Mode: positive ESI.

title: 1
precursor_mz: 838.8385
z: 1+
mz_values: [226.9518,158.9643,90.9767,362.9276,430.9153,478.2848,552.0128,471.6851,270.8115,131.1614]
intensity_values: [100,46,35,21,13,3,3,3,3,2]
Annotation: No confident match or formula. tR 0.3 min.

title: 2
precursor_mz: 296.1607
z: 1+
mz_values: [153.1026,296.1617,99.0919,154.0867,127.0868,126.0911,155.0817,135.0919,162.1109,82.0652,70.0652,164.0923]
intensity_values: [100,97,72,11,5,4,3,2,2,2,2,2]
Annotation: Tentative composition C14H22N3O4+. (p = 0.59). tR 1.5 min.
Peaks:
296.1617 C14H22N3O4+ precursor
154.0867 C8H12NO2+
153.1026 C8H13N2O+
127.0868 C6H11N2O+
126.0911 C7H12NO+
99.0919 C5H11N2+

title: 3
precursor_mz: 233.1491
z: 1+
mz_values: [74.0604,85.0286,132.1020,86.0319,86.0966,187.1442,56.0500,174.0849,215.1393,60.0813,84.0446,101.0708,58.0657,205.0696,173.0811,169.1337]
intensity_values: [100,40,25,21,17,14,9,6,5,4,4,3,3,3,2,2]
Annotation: Likely formula C10H20N2O4 ([M+H]+, ion C10H21N2O4+). Class: Carboxylic acids and derivatives. (p = 0.99). tR 0.6 min.
Peaks:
215.1393 C10H19N2O3+ (H2O lost)
187.1442 C9H19N2O2+ (CH2O2 lost)
132.1020 C6H14NO2+
86.0966 C5H12N+
85.0286 C4H5O2+
74.0604 C3H8NO+
56.0500 C3H6N+

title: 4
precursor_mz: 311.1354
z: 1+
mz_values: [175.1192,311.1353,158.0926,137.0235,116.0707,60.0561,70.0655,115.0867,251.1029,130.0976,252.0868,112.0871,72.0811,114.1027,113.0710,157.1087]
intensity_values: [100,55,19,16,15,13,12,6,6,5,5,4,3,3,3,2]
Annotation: Likely formula C13H18N4O5 ([M+H]+, ion C13H19N4O5+). (p = 0.99). tR 0.7 min.
Peaks:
311.1353 C13H19N4O5+ precursor
252.0868 C12H14NO5+ (CH5N3 lost)
251.1029 C12H15N2O4+ (CH4N2O lost)
175.1192 C6H15N4O2+
158.0926 C6H12N3O2+
137.0235 C7H5O3+
130.0976 C5H12N3O+
116.0707 C5H10NO2+
115.0867 C5H11N2O+
70.0655 C4H8N+

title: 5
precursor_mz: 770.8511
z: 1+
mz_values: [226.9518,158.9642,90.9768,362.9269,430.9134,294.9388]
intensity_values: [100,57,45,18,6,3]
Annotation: No confident match or formula. tR 0.3 min.

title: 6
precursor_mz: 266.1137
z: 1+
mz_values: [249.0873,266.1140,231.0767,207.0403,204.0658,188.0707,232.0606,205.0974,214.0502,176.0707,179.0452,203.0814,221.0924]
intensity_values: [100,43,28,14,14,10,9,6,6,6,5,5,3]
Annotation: The ion is C12H16N3O4+. (p = 0.98). tR 0.5 min.
Peaks:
266.1140 C12H16N3O4+ precursor
249.0873 C12H13N2O4+ (NH3 lost)
231.0767 C12H11N2O3+ (H2O + NH3 lost)
207.0403 C9H7N2O4+ (C3H9N lost)
205.0974 C11H13N2O2+ (CH3NO2 lost)
204.0658 C11H10NO3+ (CH6N2O lost)
203.0814 C11H11N2O2+ (CH5NO2 lost)
188.0707 C11H10NO2+ (CH6N2O2 lost)
179.0452 C8H7N2O3+ (C4H9NO lost)
176.0707 C10H10NO2+ (C2H6N2O2 lost)

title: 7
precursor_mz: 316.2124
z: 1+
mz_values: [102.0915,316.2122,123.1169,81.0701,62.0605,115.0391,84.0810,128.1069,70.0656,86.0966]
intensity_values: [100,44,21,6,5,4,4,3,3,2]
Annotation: Likely formula C16H29NO5 ([M+H]+, ion C16H30NO5+). Class: Fatty Acyls. (p = 0.90). tR 2.0 min.
Peaks:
316.2122 C16H30NO5+ precursor
123.1169 C9H15+
115.0391 C5H7O3+
102.0915 C5H12NO+
81.0701 C6H9+
62.0605 C2H8NO+
Possible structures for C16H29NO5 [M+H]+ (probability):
COC(=O)CCC(=O)OCCN1C(C)(C)CC(O)CC1(C)C 11%
CC1(C)CC(OC(=O)CCCC(=O)O)CC(C)(C)N1CCO (in silico) 3%
COC(=O)CCC(=O)OC1CC(C)(C)N(CCO)C(C)(C)C1 (in silico) 3%
not listed 83%

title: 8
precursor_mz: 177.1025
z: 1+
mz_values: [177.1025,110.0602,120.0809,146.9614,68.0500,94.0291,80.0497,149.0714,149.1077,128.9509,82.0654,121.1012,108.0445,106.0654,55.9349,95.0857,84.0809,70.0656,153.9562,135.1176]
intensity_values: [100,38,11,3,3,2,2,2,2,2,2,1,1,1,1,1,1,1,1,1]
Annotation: The ion is C10H13N2O+. (p = 0.97). tR 0.8 min.
Peaks:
177.1025 C10H13N2O+ precursor
149.1077 C9H13N2+ (CO lost)
149.0714 C8H9N2O+ (C2H4 lost)
120.0809 C8H10N+ (C2H3NO lost)
110.0602 C6H8NO+ (C4H5N lost)
94.0291 C5H4NO+ (C5H9N lost)
82.0654 C5H8N+ (C5H5NO lost)
80.0497 C5H6N+ (C5H7NO lost)
68.0500 C4H6N+

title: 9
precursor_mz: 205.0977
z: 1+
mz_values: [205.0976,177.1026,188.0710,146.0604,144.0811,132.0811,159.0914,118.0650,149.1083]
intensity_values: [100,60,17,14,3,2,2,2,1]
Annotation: The ion is C11H13N2O2+. (p = 1.00). tR 1.2 min.
Peaks:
205.0976 C11H13N2O2+ precursor
188.0710 C11H10NO2+ (NH3 lost)
177.1026 C10H13N2O+ (CO lost)
146.0604 C9H8NO+ (C2H5NO lost)
144.0811 C10H10N+ (CH3NO2 lost)

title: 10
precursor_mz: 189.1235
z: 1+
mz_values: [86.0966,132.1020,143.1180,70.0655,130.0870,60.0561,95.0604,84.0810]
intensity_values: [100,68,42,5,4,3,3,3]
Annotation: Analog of Gly-Val (CC(C)C(NC(=O)CN)C(=O)O); mass difference +14.0157, +CH2. That gives C8H16N2O3 ([M+H]+). Most simply one more CH2 (methylated form or homolog), position undetermined. tR 0.6 min.
Peaks:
143.1180 C7H15N2O+ (CH2O2 lost)
132.1020 C6H14NO2+ (C2H3NO lost)
130.0870 C6H12NO2+ (C2H5NO lost)
86.0966 C5H12N+
84.0810 C5H10N+
70.0655 C4H8N+

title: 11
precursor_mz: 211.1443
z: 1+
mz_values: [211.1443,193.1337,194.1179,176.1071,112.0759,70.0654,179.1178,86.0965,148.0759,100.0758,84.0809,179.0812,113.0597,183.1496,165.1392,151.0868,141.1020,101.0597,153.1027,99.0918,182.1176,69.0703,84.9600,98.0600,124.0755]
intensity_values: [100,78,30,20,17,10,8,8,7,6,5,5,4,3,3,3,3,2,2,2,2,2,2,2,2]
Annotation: Likely formula C11H18N2O2 ([M+H]+, ion C11H19N2O2+). (p = 0.94). tR 0.9 min.
Peaks:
211.1443 C11H19N2O2+ precursor
194.1179 C11H16NO2+ (NH3 lost)
193.1337 C11H17N2O+ (H2O lost)
183.1496 C10H19N2O+ (CO lost)
179.1178 C10H15N2O+ (CH4O lost)
176.1071 C11H14NO+ (H2O + NH3 lost)
165.1392 C10H17N2+ (CH2O2 lost)
148.0759 C9H10NO+ (C2H9NO lost)
113.0597 C6H9O2+ (C5H10N2 lost)
112.0759 C6H10NO+ (C5H9NO lost)
100.0758 C5H10NO+
86.0965 C5H12N+
84.0809 C5H10N+
70.0654 C4H8N+

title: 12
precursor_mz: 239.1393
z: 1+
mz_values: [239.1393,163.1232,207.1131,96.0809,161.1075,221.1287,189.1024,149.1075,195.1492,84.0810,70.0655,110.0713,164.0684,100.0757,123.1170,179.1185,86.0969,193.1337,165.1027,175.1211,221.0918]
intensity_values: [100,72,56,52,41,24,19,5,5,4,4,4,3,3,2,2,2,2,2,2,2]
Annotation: Likely formula C12H18N2O3 ([M+H]+, ion C12H19N2O3+). (p = 0.85). tR 0.6 min.
Peaks:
239.1393 C12H19N2O3+ precursor
221.1287 C12H17N2O2+ (H2O lost)
207.1131 C11H15N2O2+ (CH4O lost)
195.1492 C11H19N2O+ (CO2 lost)
189.1024 C11H13N2O+ (CH6O2 lost)
163.1232 C10H15N2+ (C2H4O3 lost)
161.1075 C10H13N2+ (C2H6O3 lost)
149.1075 C9H13N2+ (C3H6O3 lost)
100.0757 C5H10NO+
96.0809 C6H10N+
84.0810 C5H10N+
70.0655 C4H8N+

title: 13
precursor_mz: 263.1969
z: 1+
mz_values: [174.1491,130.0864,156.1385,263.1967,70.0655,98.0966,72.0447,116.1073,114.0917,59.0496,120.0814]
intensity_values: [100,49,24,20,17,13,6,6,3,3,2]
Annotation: Likely formula C12H26N2O4 ([M+H]+, ion C12H27N2O4+). (p = 0.97). tR 0.6 min.
Peaks:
263.1967 C12H27N2O4+ precursor
174.1491 C9H20NO2+ (C3H7NO2 lost)
156.1385 C9H18NO+
130.0864 C6H12NO2+
116.1073 C6H14NO+
98.0966 C6H12N+
72.0447 C3H6NO+
70.0655 C4H8N+

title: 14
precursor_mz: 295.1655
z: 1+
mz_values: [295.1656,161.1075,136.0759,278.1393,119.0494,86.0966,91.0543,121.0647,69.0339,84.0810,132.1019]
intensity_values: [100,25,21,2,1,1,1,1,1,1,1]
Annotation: Likely formula C15H22N2O4 ([M+H]+, ion C15H23N2O4+). (p = 0.81). tR 1.9 min.
Peaks:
295.1656 C15H23N2O4+ precursor
278.1393 C15H20NO4+ (NH3 lost)
161.1075 C10H13N2+
136.0759 C8H10NO+
Possible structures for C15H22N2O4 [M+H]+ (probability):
Cc1cc2nc(C)n(CC(O)C(O)C(O)CO)c2cc1C (in silico) 16%
not listed 84%

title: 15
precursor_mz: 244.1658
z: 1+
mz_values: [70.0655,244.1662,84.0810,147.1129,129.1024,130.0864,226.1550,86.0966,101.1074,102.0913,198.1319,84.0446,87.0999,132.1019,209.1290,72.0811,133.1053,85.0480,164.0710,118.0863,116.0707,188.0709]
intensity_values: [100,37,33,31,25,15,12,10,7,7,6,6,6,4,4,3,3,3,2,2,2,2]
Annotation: Likely formula C11H21N3O3 ([M+H]+, ion C11H22N3O3+). (p = 0.96). tR 0.7 min.
Peaks:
244.1662 C11H22N3O3+ precursor
226.1550 C11H20N3O2+ (H2O lost)
147.1129 C6H15N2O2+ (C5H7NO lost)
132.1019 C6H14NO2+
130.0864 C6H12NO2+
129.1024 C6H13N2O+
102.0913 C5H12NO+
101.1074 C5H13N2+
86.0966 C5H12N+
84.0810 C5H10N+
84.0446 C4H6NO+
70.0655 C4H8N+
Possible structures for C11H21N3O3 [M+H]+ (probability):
Lysylproline, NCCCCC(N)C(=O)N1CCCC1C(=O)O 13%
prolyllysine, NCCCCC(NC(=O)C1CCCN1)C(=O)O 13%
not listed 74%

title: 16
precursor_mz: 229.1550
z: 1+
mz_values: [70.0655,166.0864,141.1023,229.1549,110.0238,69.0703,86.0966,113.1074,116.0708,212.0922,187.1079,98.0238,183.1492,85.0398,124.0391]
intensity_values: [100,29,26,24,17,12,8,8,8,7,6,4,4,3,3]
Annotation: Likely formula C11H20N2O3 ([M+H]+, ion C11H21N2O3+). Class: Carboxylic acids and derivatives. (p = 0.98). tR 0.6 min.
Peaks:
229.1549 C11H21N2O3+ precursor
187.1079 C8H15N2O3+ (C3H6 lost)
166.0864 C9H12NO2+ (C2H9NO lost)
141.1023 C7H13N2O+ (C4H8O2 lost)
116.0708 C5H10NO2+
113.1074 C6H13N2+
110.0238 C5H4NO2+
86.0966 C5H12N+
70.0655 C4H8N+
69.0703 C5H9+
Possible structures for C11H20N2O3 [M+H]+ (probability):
Pro-ile, CCC(C)C(NC(=O)C1CCCN1)C(=O)O 21%
not listed 79%

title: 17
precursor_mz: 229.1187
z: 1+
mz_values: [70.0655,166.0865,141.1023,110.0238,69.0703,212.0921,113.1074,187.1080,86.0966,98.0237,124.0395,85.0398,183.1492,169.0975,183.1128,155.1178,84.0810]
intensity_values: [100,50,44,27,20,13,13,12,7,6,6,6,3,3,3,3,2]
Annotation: The ion is C10H17N2O4+. Class: Carboxylic acids and derivatives. (p = 1.00). tR 0.6 min.
Peaks:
212.0921 C10H14NO4+ (NH3 lost)
187.1080 C8H15N2O3+ (C2H2O lost)
166.0865 C9H12NO2+ (CH5NO2 lost)
141.1023 C7H13N2O+ (C3H4O3 lost)
124.0395 C6H6NO2+
113.1074 C6H13N2+
110.0238 C5H4NO2+
98.0237 C4H4NO2+
86.0966 C5H12N+
85.0398 C3H5N2O+
70.0655 C4H8N+
69.0703 C5H9+

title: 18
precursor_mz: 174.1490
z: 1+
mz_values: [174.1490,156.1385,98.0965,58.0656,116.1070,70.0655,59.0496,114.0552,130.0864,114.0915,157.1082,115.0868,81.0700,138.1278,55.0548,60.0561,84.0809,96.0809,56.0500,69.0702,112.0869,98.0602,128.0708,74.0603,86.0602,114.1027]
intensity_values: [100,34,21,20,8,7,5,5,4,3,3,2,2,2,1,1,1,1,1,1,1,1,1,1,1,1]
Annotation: The ion is C9H20NO2+. (p = 1.00). tR 0.3 min.
Peaks:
174.1490 C9H20NO2+ precursor
156.1385 C9H18NO+ (H2O lost)
138.1278 C9H16N+ (2 H2O lost)
130.0864 C6H12NO2+ (C3H8 lost)
116.1070 C6H14NO+ (C3H6O lost)
114.0915 C6H12NO+ (C3H8O lost)
98.0965 C6H12N+ (C3H8O2 lost)
84.0809 C5H10N+ (C4H10O2 lost)
81.0700 C6H9+ (C3H11NO2 lost)
70.0655 C4H8N+
59.0496 C3H7O+
58.0656 C3H8N+
55.0548 C4H7+

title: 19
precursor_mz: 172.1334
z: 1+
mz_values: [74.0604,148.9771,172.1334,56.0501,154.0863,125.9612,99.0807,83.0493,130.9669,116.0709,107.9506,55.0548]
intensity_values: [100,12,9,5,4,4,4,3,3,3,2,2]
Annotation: Level 2: C9H17NO2 | [M+H]+ | CC1(C)CC(=O)CC(C)(C)N1O. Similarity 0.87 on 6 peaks. tR 0.9 min.
Peaks:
172.1334 C9H18NO2+ precursor
116.0709 C5H10NO2+ (C4H8 lost)
99.0807 C6H11O+ (C3H7NO lost)
83.0493 C5H7O+ (C4H11NO lost)
74.0604 C3H8NO+ (C6H10O lost)
56.0501 C3H6N+
55.0548 C4H7+

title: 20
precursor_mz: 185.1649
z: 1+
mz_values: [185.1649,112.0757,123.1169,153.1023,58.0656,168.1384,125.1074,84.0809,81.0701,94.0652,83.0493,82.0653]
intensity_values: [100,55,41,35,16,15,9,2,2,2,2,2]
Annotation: The ion is C10H21N2O+. (p = 1.00). tR 0.3 min.
Peaks:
185.1649 C10H21N2O+ precursor
168.1384 C10H18NO+ (NH3 lost)
125.1074 C7H13N2+ (C3H8O lost)
123.1169 C9H15+ (CH6N2O lost)
112.0757 C6H10NO+ (C4H11N lost)
94.0652 C6H8N+ (C4H13NO lost)
84.0809 C5H10N+
81.0701 C6H9+
58.0656 C3H8N+

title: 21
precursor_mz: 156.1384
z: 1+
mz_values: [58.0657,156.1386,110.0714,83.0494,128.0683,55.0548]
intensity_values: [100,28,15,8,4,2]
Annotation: The ion is C9H18NO+. Class: Piperidines. May be an in-source fragment. (p = 1.00). tR 0.3 min.
Peaks:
156.1386 C9H18NO+ precursor
83.0494 C5H7O+ (C4H11N lost)
58.0657 C3H8N+ (C6H10O lost)

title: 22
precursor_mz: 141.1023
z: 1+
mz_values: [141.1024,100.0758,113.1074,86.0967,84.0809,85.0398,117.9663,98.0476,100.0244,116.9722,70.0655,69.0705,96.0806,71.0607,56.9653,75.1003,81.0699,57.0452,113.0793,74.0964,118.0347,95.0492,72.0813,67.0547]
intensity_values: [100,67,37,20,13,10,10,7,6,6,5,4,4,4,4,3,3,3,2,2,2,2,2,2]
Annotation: The ion is C7H13N2O+. May be an in-source fragment. (p = 0.98). tR 0.6 min.
Peaks:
141.1024 C7H13N2O+ precursor
113.1074 C6H13N2+ (CO lost)
100.0758 C5H10NO+ (C2H3N lost)
96.0806 C6H10N+ (CH3NO lost)
86.0967 C5H12N+ (C2HNO lost)
85.0398 C3H5N2O+ (C4H8 lost)
84.0809 C5H10N+ (C2H3NO lost)
81.0699 C6H9+ (CH4N2O lost)
71.0607 C3H7N2+ (C4H6O lost)
70.0655 C4H8N+ (C3H5NO lost)
69.0705 C5H9+ (C2H4N2O lost)

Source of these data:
Study organism: Bacteria
MS platform: Q Exactive
Preparation in this study: Methanol extraction of cultures; C18 reversed-phase UHPLC, Thermo Q Exactive, positive polarity data-dependent LC-MS/MS.
This injection: strain: JB182
Dataset: Cheese culture extracts 20190516
Tags: cheese, bacteria, siderophore
